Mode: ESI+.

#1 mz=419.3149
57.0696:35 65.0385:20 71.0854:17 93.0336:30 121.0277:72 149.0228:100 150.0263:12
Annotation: [M+H]+, C26H42O4, CC(C)CCCCCCOC(=O)c1ccccc1C(=O)OCCCCCCC(C)C, Diisononyl phthalate [level 2] Regioisomers cannot be ruled out by MS2. Belongs to Benzenoids / Benzene and substituted derivatives. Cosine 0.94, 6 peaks. It comes off at 9.9 min.
Peaks:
57.0696: C4H9+
65.0385: C5H5+
71.0854: C5H11+
93.0336: C6H5O+
121.0277: C7H5O2+
149.0228: C8H5O3+

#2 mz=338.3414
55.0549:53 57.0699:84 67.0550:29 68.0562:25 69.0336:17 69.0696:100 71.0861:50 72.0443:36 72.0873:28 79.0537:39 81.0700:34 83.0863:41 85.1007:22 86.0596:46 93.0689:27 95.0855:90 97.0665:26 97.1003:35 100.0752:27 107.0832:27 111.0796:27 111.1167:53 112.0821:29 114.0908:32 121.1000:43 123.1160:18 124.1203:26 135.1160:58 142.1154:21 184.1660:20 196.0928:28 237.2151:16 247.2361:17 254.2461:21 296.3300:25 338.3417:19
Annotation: [M+H]+ of C22H43NO. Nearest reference: FA 22:1 amide; the fit is partial. Class: fatty acid amide. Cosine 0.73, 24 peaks. It comes off at 8.9 min.
Peaks:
55.0549: C4H7+
57.0699: C4H9+
67.0550: C5H7+
69.0696: C5H9+
71.0861: C5H11+
81.0700: C6H9+
83.0863: C6H11+
85.1007: C6H13+
86.0596: C4H8NO+
93.0689: C7H9+
95.0855: C7H11+
97.1003: C7H13+
100.0752: C5H10NO+
111.0796: C7H11O+
111.1167: C8H15+
114.0908: C6H12NO+
123.1160: C9H15+
135.1160: C10H15+
296.3300: C20H42N+ (loss of C2H2O)
338.3417: precursor

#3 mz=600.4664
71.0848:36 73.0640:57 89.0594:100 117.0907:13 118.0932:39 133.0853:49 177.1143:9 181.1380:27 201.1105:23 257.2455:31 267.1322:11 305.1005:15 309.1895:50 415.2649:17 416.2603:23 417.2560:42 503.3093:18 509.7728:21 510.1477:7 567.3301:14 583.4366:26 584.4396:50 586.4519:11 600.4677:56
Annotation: The ion is C30H66NO10+. Class: Organooxygen compounds. (p = 1.00). It comes off at 3.2 min.
Peaks:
71.0848: C5H11+
73.0640: C4H9O+
89.0594: C4H9O2+
117.0907: C6H13O2+
133.0853: C6H13O3+
309.1895: C14H29O7+
584.4396: C29H62NO10+ (loss of CH4)
600.4677: precursor

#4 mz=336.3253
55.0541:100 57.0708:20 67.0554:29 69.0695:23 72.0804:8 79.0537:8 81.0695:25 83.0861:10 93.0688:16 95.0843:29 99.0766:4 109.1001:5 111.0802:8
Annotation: The ion is C22H42NO+. (p = 0.94). It comes off at 7.9 min.
Peaks:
55.0541: C4H7+
57.0708: C4H9+
69.0695: C5H9+
72.0804: C4H10N+
79.0537: C6H7+
81.0695: C6H9+
83.0861: C6H11+
109.1001: C8H13+
111.0802: C7H11O+

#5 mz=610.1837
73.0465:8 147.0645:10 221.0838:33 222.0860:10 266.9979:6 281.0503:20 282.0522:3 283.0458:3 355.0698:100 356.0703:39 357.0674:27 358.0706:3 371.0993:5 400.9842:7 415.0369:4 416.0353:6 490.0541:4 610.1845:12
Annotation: Unassigned. It comes off at 11.6 min.

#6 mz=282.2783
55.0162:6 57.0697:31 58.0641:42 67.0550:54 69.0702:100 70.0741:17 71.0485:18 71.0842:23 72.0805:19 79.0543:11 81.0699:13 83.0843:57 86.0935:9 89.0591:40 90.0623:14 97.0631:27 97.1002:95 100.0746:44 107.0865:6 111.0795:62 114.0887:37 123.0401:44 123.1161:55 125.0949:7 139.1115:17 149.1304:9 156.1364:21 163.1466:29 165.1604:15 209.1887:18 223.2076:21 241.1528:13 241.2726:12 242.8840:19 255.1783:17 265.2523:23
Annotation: The ion is C18H36NO+. (p = 1.00). It comes off at 6.3 min.
Peaks:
57.0697: C4H9+
58.0641: C3H8N+
67.0550: C5H7+
69.0702: C5H9+
71.0485: C4H7O+
72.0805: C4H10N+
79.0543: C6H7+
81.0699: C6H9+
97.1002: C7H13+ (loss of C11H23NO)
111.0795: C7H11O+ (loss of C11H25N)
123.1161: C9H15+ (loss of C9H21NO)
139.1115: C9H15O+ (loss of C9H21N)
209.1887: C14H25O+ (loss of C4H11N)
265.2523: C18H33O+ (loss of NH3)

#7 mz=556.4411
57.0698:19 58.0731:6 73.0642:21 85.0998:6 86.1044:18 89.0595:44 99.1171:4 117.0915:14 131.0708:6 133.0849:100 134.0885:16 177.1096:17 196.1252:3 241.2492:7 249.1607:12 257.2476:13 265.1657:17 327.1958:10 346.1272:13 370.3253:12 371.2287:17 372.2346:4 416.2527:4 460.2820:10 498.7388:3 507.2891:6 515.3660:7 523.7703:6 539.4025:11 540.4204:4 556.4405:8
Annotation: Likely formula C28H58O9 ([M+NH4]+, ion C28H62NO9+). Class: Organooxygen compounds. (p = 1.00). It comes off at 5.4 min.
Peaks:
57.0698: C4H9+
73.0642: C4H9O+
89.0595: C4H9O2+
99.1171: C7H15+
117.0915: C6H13O2+
131.0708: C6H11O3+
133.0849: C6H13O3+
257.2476: C16H33O2+
265.1657: C12H25O6+
371.2287: C16H35O9+ (loss of C12H27N)
556.4405: precursor
Ranked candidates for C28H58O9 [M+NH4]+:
Octaethylene glycol monododecyl ether, CCCCCCCCCCCCOCCOCCOCCOCCOCCOCCOCCOCCO 50%
CCCCCCOCCOCCOCCOCCOCCOCCOCCOCCOCCCCCC 11%
not listed 39%

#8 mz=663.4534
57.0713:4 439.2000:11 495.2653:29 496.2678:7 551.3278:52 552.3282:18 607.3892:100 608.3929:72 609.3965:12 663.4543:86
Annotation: Level 2: Tris(2,4-di-tert-butylphenyl)phosphate | C42H63O4P | [M+H]+ | CC(C)(C)c1ccc(OP(=O)(Oc2ccc(C(C)(C)C)cc2C(C)(C)C)Oc2ccc(C(C)(C)C)cc2C(C)(C)C)c(C(C)(C)C)c1 No standard was run, so an isomer is possible. Class: Organic acids and derivatives / Organic phosphoric acids and derivatives. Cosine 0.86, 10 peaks. It comes off at 12.0 min.
Peaks:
495.2653: C30H40O4P+ (loss of C12H24)
551.3278: C34H48O4P+ (loss of C8H16)
607.3892: C38H56O4P+ (loss of C4H8)
663.4543: precursor

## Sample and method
Source: Tunicata
Acquired on: 6545 Q-TOF LC/MS
Preparation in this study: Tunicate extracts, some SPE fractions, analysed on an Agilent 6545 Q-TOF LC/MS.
Method: Agilent 6545 Q-TOF LC/MS
Material: tunicate
Project: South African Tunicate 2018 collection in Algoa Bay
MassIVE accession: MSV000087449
